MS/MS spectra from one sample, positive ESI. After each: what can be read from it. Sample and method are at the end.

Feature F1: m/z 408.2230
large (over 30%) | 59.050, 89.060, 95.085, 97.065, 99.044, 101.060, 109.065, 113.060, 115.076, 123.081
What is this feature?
The ion is C18H34NO9+. Estimated probability 1.00. tR 223 s.

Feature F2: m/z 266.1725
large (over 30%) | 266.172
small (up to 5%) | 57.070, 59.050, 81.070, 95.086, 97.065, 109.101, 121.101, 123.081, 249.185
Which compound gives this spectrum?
The ion is C13H25NNaO3+. Another ion of the same compound would help confirm this. Estimated probability 0.95. tR 223 s.

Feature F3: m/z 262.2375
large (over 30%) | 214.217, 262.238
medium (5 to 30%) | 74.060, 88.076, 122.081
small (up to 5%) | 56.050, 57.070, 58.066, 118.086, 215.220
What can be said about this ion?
The ion is C14H32NO3+. Estimated probability 0.98. tR 224 s.

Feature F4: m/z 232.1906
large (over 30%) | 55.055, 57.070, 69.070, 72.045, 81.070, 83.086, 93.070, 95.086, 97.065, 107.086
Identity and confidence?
The ion is C12H26NO3+. Estimated probability 0.91. tR 225 s.

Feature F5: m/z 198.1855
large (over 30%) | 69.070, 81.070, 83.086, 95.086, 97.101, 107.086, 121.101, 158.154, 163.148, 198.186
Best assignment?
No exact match. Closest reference: 12-Hydroxy lauric acid, O=C(O)CCCCCCCCCCCO ([M+H-H2O]+ 199.1693), shifted by -0.9840 (+HN -O). Ion formula C12H24NO+. Likely change: O replaced by NH (such as acid to amide). The formula is firmer than the structure. tR 225 s.

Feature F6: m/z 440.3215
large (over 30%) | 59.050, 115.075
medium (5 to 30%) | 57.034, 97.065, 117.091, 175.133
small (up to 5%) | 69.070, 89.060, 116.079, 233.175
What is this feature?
C21H46NO8+; most likely C21H42O8 as [M+NH4]+. No structure assigned. Class: Organooxygen compounds. Estimated probability 0.99. tR 226 s.
Possible structures for C21H42O8 [M+NH4]+ (probability): CC(O)COC(C)COC(C)COC(C)COC(C)COC(C)COCC1CO1 (in silico) 10%; CC(=O)COC(C)COC(C)COC(C)COC(C)COC(C)COC(C)CO (in silico) 3%; none of these 87%

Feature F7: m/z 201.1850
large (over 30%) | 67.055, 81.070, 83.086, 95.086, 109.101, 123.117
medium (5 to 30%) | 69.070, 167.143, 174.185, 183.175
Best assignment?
The ion is C12H25O2+. Estimated probability 1.00. tR 228 s.

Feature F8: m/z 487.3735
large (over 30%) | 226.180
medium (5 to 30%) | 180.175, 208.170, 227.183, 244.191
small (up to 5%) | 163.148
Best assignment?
The ion is C26H51N2O6+. Estimated probability 0.97. tR 229 s.

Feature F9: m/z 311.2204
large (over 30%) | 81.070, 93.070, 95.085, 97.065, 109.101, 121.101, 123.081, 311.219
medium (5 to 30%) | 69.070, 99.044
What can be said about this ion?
Unknown. tR 230 s.

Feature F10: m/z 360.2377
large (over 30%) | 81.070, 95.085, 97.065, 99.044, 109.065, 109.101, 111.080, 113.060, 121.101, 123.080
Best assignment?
The ion is C18H34NO6+. Estimated probability 0.94. tR 230 s.

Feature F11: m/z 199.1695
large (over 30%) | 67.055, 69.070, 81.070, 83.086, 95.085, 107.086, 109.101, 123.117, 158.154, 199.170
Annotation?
The ion is C12H23O2+. Estimated probability 1.00. tR 232 s.

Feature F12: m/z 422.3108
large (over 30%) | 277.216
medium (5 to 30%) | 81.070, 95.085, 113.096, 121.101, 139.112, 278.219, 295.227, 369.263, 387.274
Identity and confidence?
C21H44NO7+; most likely C21H40O7 as [M+NH4]+. No structure assigned. Class: Fatty Acyls. Estimated probability 0.97. tR 233 s.

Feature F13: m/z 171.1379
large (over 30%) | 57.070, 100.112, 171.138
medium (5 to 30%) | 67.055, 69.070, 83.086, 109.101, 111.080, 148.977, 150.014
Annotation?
C10H19O2+; most likely C10H18O2 as [M+H]+. No structure assigned. Estimated probability 0.93. tR 234 s.

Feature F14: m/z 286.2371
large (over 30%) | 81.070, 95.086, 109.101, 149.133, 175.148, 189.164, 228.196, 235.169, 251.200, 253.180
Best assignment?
The ion is C16H32NO3+. Estimated probability 0.97. tR 234 s.

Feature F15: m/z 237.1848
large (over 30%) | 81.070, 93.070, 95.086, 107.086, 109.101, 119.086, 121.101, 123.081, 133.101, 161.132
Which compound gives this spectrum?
The ion is C15H25O2+. Estimated probability 1.00. tR 237 s.

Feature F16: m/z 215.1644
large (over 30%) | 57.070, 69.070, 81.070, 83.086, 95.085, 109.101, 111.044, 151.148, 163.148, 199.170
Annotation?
C12H23O3+; most likely C12H22O3 as [M+H]+. No structure assigned. Estimated probability 0.93. tR 239 s.

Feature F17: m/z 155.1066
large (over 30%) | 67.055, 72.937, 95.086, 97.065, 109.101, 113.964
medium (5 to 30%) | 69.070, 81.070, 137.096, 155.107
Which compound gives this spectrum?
The ion is C9H15O2+. May be an in-source fragment. Estimated probability 0.94. tR 240 s.

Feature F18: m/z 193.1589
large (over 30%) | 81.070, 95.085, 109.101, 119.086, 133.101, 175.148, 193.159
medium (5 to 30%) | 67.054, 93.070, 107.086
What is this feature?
The ion is C13H21O+. May be an in-source fragment. Estimated probability 1.00. tR 241 s.

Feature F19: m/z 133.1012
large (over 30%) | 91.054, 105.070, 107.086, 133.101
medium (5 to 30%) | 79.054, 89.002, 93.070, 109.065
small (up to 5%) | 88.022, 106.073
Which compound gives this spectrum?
The ion is C10H13+. Estimated probability 0.99. tR 242 s.

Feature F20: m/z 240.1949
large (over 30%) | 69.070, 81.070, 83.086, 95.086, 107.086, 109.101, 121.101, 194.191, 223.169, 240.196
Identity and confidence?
The ion is C14H26NO2+. Estimated probability 0.99. tR 245 s.

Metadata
Instrument: Q Exactive
Run type: blank
Study: Schizophrenia and aging study
Repository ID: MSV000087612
